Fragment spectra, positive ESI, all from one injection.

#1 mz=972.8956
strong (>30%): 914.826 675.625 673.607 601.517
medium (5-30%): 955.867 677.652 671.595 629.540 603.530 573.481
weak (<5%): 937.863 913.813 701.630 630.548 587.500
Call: Composition C62H118NO6+; not identified further. Class: Glycerolipids. Retention time: 674 s.
Peak formulas, by exact mass: m/z 601.517 C39H69O4+; m/z 630.548 C40H72NO4+; m/z 671.595 C44H79O4+; m/z 673.607 C43H79NO4+•; m/z 675.625 C44H83O4+; m/z 914.826 C58H108NO6+ (C4H10 lost); m/z 937.863 C62H113O5+ (H2O + NH3 lost); m/z 955.867 C62H115O6+ (NH3 lost)

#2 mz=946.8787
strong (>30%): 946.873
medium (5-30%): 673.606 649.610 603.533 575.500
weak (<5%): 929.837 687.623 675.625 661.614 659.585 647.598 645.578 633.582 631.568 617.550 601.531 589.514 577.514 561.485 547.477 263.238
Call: Level 4: C60H116NO6+. Retention time: 672 s.
Peak formulas, by exact mass: m/z 547.477 C35H63O4+; m/z 561.485 C36H65O4+; m/z 575.500 C37H67O4+; m/z 603.533 C39H71O4+; m/z 617.550 C40H73O4+; m/z 645.578 C42H77O4+; m/z 647.598 C42H79O4+; m/z 649.610 C42H81O4+; m/z 661.614 C43H81O4+; m/z 673.606 C43H79NO4+•; m/z 675.625 C44H83O4+; m/z 946.873 C60H116NO6+ (precursor)

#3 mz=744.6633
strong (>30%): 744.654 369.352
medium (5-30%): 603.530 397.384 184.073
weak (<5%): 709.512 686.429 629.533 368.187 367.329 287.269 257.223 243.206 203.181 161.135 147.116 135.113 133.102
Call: Lipid: CE 24:5 (C51H82O2, [M+NH4]+). Double-bond position and branching are not determined. Retention time: 655 s.
Peak formulas, by exact mass: m/z 369.352 C27H45+; m/z 397.384 C29H49+

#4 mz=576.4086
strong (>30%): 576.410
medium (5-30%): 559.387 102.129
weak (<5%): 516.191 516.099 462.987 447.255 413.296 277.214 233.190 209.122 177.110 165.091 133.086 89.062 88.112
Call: Composition C30H58NO9+; not identified further. Retention time: 735 s.
Peak formulas, by exact mass: m/z 133.086 C6H13O3+; m/z 165.091 C10H13O2+; m/z 233.190 C16H25O+; m/z 559.387 C30H55O9+ (NH3 lost); m/z 576.410 C30H58NO9+ (precursor)

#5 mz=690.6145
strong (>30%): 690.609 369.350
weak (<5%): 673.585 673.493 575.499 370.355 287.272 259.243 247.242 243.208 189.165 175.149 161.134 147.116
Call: [M+NH4]+ of CE 20:4, C47H76O2 (rule-based lipid annotation). Retention time: 854 s.
Peak formulas, by exact mass: m/z 369.350 C27H45+

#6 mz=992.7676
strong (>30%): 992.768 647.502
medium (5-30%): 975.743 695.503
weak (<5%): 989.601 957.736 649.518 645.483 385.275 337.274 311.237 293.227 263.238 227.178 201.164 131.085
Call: Level 3: TG 62:14 | C65H98O6 | [M+NH4]+. Retention time: 585 s.
Peak formulas, by exact mass: m/z 311.237 C22H31O+; m/z 337.274 C21H37O3+; m/z 647.502 C43H67O4+; m/z 649.518 C43H69O4+; m/z 695.503 C47H67O4+; m/z 975.743 C65H99O6+ (NH3 lost); m/z 992.768 C65H102NO6+ (precursor)

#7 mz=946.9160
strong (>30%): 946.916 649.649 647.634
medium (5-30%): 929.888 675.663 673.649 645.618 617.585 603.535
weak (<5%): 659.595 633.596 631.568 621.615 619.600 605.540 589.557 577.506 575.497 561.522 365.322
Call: Best ion formula, uncertain: C61H120NO5+. Retention time: 704 s.
Peak formulas, by exact mass: m/z 617.585 C41H77O3+; m/z 619.600 C41H79O3+; m/z 621.615 C41H81O3+; m/z 645.618 C43H81O3+; m/z 647.634 C43H83O3+; m/z 649.649 C43H85O3+; m/z 673.649 C45H85O3+; m/z 675.663 C45H87O3+; m/z 929.888 C61H117O5+ (NH3 lost); m/z 946.916 C61H120NO5+ (precursor)

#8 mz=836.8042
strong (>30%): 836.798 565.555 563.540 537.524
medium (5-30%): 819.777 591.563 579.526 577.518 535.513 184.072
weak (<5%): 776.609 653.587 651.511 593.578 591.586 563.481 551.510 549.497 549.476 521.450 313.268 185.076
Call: Tentative: TG O-50:1 (C53H102O5, [M+NH4]+). Retention time: 658 s.
Peak formulas, by exact mass: m/z 537.524 C35H69O3+; m/z 563.540 C37H71O3+; m/z 565.555 C37H73O3+

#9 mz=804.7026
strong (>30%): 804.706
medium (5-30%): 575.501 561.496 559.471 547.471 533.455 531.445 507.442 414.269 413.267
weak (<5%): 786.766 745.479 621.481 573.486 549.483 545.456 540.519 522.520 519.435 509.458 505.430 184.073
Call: Composition C50H94NO6+; not identified further. Class: Glycerolipids. Retention time: 586 s.
Peak formulas, by exact mass: m/z 184.073 C9H12O4+•; m/z 413.267 C26H37O4+; m/z 507.442 C32H59O4+; m/z 509.458 C32H61O4+; m/z 522.520 C38H66+•; m/z 531.445 C34H59O4+; m/z 533.455 C34H61O4+; m/z 540.519 C37H66NO+; m/z 545.456 C35H61O4+; m/z 547.471 C35H63O4+; m/z 559.471 C36H63O4+; m/z 573.486 C37H65O4+; m/z 575.501 C37H67O4+; m/z 804.706 C50H94NO6+ (precursor)

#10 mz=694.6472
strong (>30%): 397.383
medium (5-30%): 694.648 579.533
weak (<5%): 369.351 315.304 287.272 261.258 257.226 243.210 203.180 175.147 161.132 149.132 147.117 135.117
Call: [M+NH4]+ of C47H80O2: SE 29:1/18:2, CCCCCC=CCC=CCCCCCCCC(=O)OC1CCC2(C)C(=CCC3C2CCC2(C)C(C(C)CCC(CC)C(C)C)CCC32)C1, or an isomer much like it. Retention time: 655 s.
Peak formulas, by exact mass: m/z 397.383 C29H49+; m/z 694.648 C47H84NO2+ (precursor)
Chance of each structure for C47H80O2 [M+NH4]+: 0.46 SE 29:1/18:2, CCCCCC=CCC=CCCCCCCCC(=O)OC1CCC2(C)C(=CCC3C2CCC2(C)C(C(C)CCC(CC)C(C)C)CCC32)C1; 0.09 CCCCCC1CC1CC1CC1CCCCCCCC(=O)OC1CCC2(C)C(=CCC3C2CCC2(C)C(C(C)CCCC(C)C)CCC32)C1; 0.45 none of these

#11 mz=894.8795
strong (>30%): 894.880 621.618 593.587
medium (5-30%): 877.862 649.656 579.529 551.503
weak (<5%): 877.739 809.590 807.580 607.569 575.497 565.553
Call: Best ion formula, uncertain: C57H116NO5+. Retention time: 703 s.
Peak formulas, by exact mass: m/z 593.587 C39H77O3+; m/z 621.618 C41H81O3+; m/z 877.862 C57H113O5+ (NH3 lost); m/z 894.880 C57H116NO5+ (precursor)

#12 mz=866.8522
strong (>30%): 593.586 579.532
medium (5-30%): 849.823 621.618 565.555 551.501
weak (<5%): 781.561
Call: Best ion formula, uncertain: C55H112NO5+. Retention time: 687 s.
Peak formulas, by exact mass: m/z 565.555 C37H73O3+; m/z 593.586 C39H77O3+; m/z 621.618 C41H81O3+; m/z 849.823 C55H109O5+ (NH3 lost)

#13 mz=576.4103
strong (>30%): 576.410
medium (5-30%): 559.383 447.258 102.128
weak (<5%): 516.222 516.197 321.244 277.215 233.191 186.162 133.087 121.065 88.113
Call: Composition C30H58NO9+; not identified further. Retention time: 1015 s.
Peak formulas, by exact mass: m/z 133.087 C6H13O3+; m/z 233.191 C16H25O+; m/z 277.215 C18H29O2+; m/z 447.258 C22H39O9+ (C8H19N lost); m/z 559.383 C30H55O9+ (NH3 lost); m/z 576.410 C30H58NO9+ (precursor)

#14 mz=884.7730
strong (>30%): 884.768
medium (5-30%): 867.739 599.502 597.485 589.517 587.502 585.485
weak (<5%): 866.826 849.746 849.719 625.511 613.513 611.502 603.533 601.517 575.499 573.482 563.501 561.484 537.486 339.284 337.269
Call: Composition C56H102NO6+; not identified further. Retention time: 609 s.
Peak formulas, by exact mass: m/z 537.486 C34H65O4+; m/z 563.501 C36H67O4+; m/z 585.485 C38H65O4+; m/z 587.502 C38H67O4+; m/z 589.517 C38H69O4+; m/z 597.485 C39H65O4+; m/z 599.502 C39H67O4+; m/z 601.517 C39H69O4+; m/z 603.533 C39H71O4+; m/z 611.502 C40H67O4+; m/z 625.511 C40H67NO4+•; m/z 884.768 C56H102NO6+ (precursor)

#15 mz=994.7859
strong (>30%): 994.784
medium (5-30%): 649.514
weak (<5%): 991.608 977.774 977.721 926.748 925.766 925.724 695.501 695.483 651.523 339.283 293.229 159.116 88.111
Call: Level 3: TG 62:13 | C65H100O6 | [M+NH4]+. Retention time: 603 s.
Peak formulas, by exact mass: m/z 88.111 C5H14N+; m/z 293.229 C22H29+; m/z 695.501 C47H67O4+; m/z 925.724 C61H97O6+ (C4H7N lost); m/z 994.784 C65H104NO6+ (precursor)

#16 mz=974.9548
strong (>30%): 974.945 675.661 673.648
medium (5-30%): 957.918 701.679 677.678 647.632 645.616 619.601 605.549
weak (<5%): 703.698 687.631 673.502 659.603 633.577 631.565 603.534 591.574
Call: Best ion formula, uncertain: C63H124NO5+. Retention time: 721 s.
Peak formulas, by exact mass: m/z 605.549 C39H73O4+; m/z 619.601 C41H79O3+; m/z 645.616 C43H81O3+; m/z 647.632 C43H83O3+; m/z 673.648 C45H85O3+; m/z 675.661 C45H87O3+; m/z 677.678 C45H89O3+; m/z 701.679 C47H89O3+; m/z 957.918 C63H121O5+ (NH3 lost); m/z 974.945 C63H124NO5+ (precursor)

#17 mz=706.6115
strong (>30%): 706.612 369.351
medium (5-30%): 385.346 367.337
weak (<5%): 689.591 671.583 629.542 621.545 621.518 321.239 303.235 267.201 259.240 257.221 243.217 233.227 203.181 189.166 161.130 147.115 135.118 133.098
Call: Lipid CE 20:4;O (C47H76O3, [M+NH4]+); chains and positions are not fixed. Retention time: 586 s.
Peak formulas, by exact mass: m/z 367.337 C27H43+; m/z 369.351 C27H45+; m/z 385.346 C27H45O+; m/z 706.612 C47H80NO3+ (precursor)

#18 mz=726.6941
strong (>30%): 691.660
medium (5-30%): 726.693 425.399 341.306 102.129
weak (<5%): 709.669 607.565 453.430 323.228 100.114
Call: Composition C45H92NO5+; not identified further. Retention time: 593 s.
Peak formulas, by exact mass: m/z 341.306 C21H41O3+; m/z 425.399 C27H53O3+; m/z 691.660 C45H87O4+ (H2O + NH3 lost); m/z 726.693 C45H92NO5+ (precursor)

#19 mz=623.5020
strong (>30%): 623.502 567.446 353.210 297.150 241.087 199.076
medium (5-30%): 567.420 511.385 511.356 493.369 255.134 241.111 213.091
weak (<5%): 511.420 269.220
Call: Composition C41H67O4+; not identified further. Retention time: 576 s.
Peak formulas, by exact mass: m/z 199.076 C13H11O2+; m/z 213.091 C14H13O2+; m/z 241.087 C15H13O3+; m/z 297.150 C19H21O3+; m/z 353.210 C23H29O3+; m/z 493.369 C33H49O3+ (C8H18O lost); m/z 567.446 C37H59O4+ (C4H8 lost); m/z 623.502 C41H67O4+ (precursor)

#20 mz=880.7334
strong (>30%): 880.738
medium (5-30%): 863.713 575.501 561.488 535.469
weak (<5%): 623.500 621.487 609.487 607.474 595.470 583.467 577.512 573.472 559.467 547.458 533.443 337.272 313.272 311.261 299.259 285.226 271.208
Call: Level 3: TG 53:7 | C56H94O6 | [M+NH4]+. Sum composition; the individual chains are not resolved. Retention time: 591 s.
Peak formulas, by exact mass: m/z 271.208 C19H27O+; m/z 337.272 C21H37O3+; m/z 535.469 C34H63O4+; m/z 561.488 C36H65O4+; m/z 575.501 C37H67O4+; m/z 595.470 C39H63O4+; m/z 607.474 C40H63O4+; m/z 609.487 C40H65O4+; m/z 621.487 C41H65O4+; m/z 623.500 C41H67O4+; m/z 863.713 C56H95O6+ (NH3 lost); m/z 880.738 C56H98NO6+ (precursor)

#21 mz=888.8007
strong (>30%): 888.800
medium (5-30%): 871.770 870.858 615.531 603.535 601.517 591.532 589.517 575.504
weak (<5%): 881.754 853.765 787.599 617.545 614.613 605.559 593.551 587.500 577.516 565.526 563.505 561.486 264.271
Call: Composition C56H106NO6+; not identified further. Retention time: 633 s.
Peak formulas, by exact mass: m/z 575.504 C37H67O4+; m/z 589.517 C38H69O4+; m/z 591.532 C38H71O4+; m/z 593.551 C38H73O4+; m/z 601.517 C39H69O4+; m/z 603.535 C39H71O4+; m/z 888.800 C56H106NO6+ (precursor)

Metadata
Run type: pooled QC
Project: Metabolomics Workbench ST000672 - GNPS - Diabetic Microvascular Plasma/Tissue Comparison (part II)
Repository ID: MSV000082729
